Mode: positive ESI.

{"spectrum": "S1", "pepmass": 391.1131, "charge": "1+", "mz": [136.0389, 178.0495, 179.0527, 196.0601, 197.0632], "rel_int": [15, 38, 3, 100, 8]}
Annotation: The ion is C18H19N2O8+. Likely class: Benzene and substituted derivatives. (p = 1.00). Elutes at 137 s.
Peaks: 136.0389 C7H6NO2+ | 178.0495 C9H8NO3+ | 196.0601 C9H10NO4+

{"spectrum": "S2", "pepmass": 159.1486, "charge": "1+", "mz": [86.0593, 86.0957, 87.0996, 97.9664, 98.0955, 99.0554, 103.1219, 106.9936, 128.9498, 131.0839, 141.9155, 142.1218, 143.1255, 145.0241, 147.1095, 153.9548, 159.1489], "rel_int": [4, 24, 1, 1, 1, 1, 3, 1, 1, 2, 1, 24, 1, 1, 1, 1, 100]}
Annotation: Best structure, with high confidence: C3:0 Cadaverine, CCC(=O)NCCCCCN (C8H18N2O, [M+H]+). Likely class: Carboxylic acids and derivatives. (p = 0.96). Elutes at 32 s.
Possible structures for C8H18N2O [M+H]+ (probability): C3:0 Cadaverine, CCC(=O)NCCCCCN (0.96) | something else (0.04)
Peaks: 86.0593 C4H8NO+ (*CNC(=O)CC) | 86.0957 C5H12N+ (*CCCCCN) | 103.1219 C5H15N2+ (*NCCCCCN) | 142.1218 C8H16NO+ (loss of NH3) | 159.1489 C8H19N2O+ precursor

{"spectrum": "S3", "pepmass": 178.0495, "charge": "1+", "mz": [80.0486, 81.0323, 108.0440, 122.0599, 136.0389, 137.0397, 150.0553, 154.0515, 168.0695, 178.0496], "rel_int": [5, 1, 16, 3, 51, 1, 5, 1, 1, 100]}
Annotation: The ion is C9H8NO3+. Likely class: Benzene and substituted derivatives. (p = 1.00). Elutes at 136 s.
Peaks: 80.0486 C5H6N+ (loss of C4H2O3) | 108.0440 C6H6NO+ (loss of C3H2O2) | 122.0599 C7H8NO+ (loss of C2O2) | 136.0389 C7H6NO2+ (loss of C2H2O) | 150.0553 C8H8NO2+ (loss of CO) | 178.0496 C9H8NO3+ precursor

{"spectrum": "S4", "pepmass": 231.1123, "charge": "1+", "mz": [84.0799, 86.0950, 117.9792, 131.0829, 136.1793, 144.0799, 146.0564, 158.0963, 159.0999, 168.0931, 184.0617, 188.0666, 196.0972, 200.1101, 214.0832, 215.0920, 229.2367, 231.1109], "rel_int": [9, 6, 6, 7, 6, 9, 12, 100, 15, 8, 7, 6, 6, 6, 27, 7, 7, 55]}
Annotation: Ion C13H15N2O2+, likely [M+H]+ of C13H14N2O2; structure open. (p = 0.91). Elutes at 145 s.
Possible structures for C13H14N2O2 [M+H]+ (probability): Tetrahydroharman-3-carboxylic acid, CC1NC(C(=O)O)Cc2c1[nH]c1ccccc21 (0.43) | something else (0.57)
Peaks: 84.0799 C5H10N+ | 144.0799 C10H10N+ (loss of C3H5NO2) | 158.0963 C11H12N+ (loss of C2H3NO2) | 231.1109 C13H15N2O2+ precursor

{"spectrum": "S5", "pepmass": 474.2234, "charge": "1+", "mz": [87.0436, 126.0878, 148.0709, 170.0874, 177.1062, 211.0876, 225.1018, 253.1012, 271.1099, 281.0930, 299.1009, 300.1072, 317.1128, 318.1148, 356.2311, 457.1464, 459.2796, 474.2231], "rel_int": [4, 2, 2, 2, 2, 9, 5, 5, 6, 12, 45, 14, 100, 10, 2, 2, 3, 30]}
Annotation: The ion is C24H32N3O7+. (p = 0.96). Elutes at 191 s.
Peaks: 225.1018 C14H13N2O+ | 299.1009 C16H15N2O4+ | 300.1072 C13H18NO7+ | 317.1128 C16H17N2O5+ | 474.2231 C24H32N3O7+ precursor

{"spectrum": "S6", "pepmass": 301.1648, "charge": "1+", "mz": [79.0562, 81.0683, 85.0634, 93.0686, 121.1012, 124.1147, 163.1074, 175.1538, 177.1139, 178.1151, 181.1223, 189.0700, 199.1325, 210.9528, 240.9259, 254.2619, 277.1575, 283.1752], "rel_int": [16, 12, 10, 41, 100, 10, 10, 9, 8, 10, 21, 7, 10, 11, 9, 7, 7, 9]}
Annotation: The ion is C15H25O6+. (p = 0.90). Elutes at 280 s.
Peaks: 93.0686 C7H9+ | 121.1012 C9H13+ | 181.1223 C11H17O2+ | 199.1325 C11H19O3+

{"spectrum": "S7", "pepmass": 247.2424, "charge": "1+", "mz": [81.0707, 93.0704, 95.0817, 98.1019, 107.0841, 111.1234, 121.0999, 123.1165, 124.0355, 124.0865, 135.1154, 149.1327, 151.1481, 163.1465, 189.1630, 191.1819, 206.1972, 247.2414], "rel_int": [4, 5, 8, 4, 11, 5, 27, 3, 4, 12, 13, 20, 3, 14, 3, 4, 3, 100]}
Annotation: The ion is C18H31+. (p = 1.00). Elutes at 393 s.
Peaks: 93.0704 C7H9+ | 107.0841 C8H11+ | 121.0999 C9H13+ | 123.1165 C9H15+ | 135.1154 C10H15+ | 149.1327 C11H17+ (loss of C7H14) | 151.1481 C11H19+ (loss of C7H12) | 163.1465 C12H19+ (loss of C6H12) | 189.1630 C14H21+ (loss of C4H10) | 247.2414 C18H31+ precursor

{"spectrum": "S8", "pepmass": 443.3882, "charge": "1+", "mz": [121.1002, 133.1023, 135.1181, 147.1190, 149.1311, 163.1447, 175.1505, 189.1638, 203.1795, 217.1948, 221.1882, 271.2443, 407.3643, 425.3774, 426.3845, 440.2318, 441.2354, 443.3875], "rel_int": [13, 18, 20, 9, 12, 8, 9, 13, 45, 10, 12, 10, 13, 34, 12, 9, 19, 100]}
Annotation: The ion is C30H51O2+. Likely class: Prenol lipids. (p = 1.00). Elutes at 348 s.
Possible structures (probability): Protopanaxadiol, CC(C)=CCCC(C)(O)C1CCC2(C)C1C(O)CC1C3(C)CCC(O)C(C)(C)C3CCC12C as [M+H-H2O]+ (0.30) | 3-epi-glochidiol, C=C(C)C1CCC2(C)CCC3(C)C(CCC4C5(C)C(O)CC(O)C(C)(C)C5CCC43C)C12 as [M+H]+ (0.07) | Faradiol, CC1=CCC2(C)C(O)CC3(C)C(CCC4C5(C)CCC(O)C(C)(C)C5CCC43C)C2C1C as [M+H]+ (0.04) | something else (0.59)
Peaks: 121.1002 C9H13+ | 149.1311 C11H17+ | 189.1638 C14H21+ | 203.1795 C15H23+ | 217.1948 C16H25+ | 221.1882 C15H25O+ | 407.3643 C30H47+ (loss of 2 H2O) | 425.3774 C30H49O+ (loss of H2O) | 426.3845 C30H50O+• | 443.3875 C30H51O2+ precursor

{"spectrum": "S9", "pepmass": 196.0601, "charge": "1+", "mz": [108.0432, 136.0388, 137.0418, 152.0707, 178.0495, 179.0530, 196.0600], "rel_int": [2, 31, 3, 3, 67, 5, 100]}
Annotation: The ion is C9H10NO4+. (p = 1.00). Elutes at 136 s.
Peaks: 136.0388 C7H6NO2+ (loss of C2H4O2) | 152.0707 C8H10NO2+ (loss of CO2) | 178.0495 C9H8NO3+ (loss of H2O) | 196.0600 C9H10NO4+ precursor

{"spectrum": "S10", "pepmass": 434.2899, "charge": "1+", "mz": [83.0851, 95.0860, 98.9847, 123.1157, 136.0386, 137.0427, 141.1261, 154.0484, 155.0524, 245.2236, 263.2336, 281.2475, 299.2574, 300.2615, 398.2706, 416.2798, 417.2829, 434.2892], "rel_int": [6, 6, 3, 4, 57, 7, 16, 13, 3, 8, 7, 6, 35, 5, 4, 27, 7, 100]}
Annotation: The ion is C25H40NO5+. Likely class: Benzene and substituted derivatives. (p = 0.99). Elutes at 398 s.
Peaks: 83.0851 C6H11+ | 95.0860 C7H11+ | 123.1157 C9H15+ | 136.0386 C7H6NO2+ | 141.1261 C9H17O+ | 154.0484 C7H8NO3+ | 281.2475 C18H33O2+ | 299.2574 C18H35O3+ | 416.2798 C25H38NO4+ (loss of H2O) | 434.2892 C25H40NO5+ precursor

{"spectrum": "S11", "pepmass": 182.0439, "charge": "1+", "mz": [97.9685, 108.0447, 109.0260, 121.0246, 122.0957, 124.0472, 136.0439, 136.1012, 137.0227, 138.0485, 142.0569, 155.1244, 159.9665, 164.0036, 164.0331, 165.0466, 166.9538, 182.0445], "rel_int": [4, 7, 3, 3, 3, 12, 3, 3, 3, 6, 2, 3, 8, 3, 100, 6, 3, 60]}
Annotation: Ion C8H8NO4+, likely [M+H]+ of C8H7NO4; structure open. (p = 0.93). Elutes at 121 s.
Peaks: 108.0447 C6H6NO+ (loss of C2H2O3) | 164.0331 C8H6NO3+ (loss of H2O) | 182.0445 C8H8NO4+ precursor

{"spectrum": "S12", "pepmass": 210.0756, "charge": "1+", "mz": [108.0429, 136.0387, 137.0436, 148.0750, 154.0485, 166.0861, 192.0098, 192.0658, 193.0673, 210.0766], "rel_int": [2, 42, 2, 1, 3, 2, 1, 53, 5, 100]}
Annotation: The ion is C10H12NO4+. Likely class: Benzene and substituted derivatives. (p = 1.00). Elutes at 160 s.
Peaks: 136.0387 C7H6NO2+ (loss of C3H6O2) | 154.0485 C7H8NO3+ (loss of C3H4O) | 166.0861 C9H12NO2+ (loss of CO2) | 192.0658 C10H10NO3+ (loss of H2O) | 210.0766 C10H12NO4+ precursor

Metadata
Sample origin: Homo sapiens
Instrument: maXis impact HD
Material: stool (fecal swab)
Method: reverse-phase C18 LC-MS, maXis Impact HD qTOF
Extract: 90% ethanol-water
Data set: American Gut Phase 1 - Metabolomics
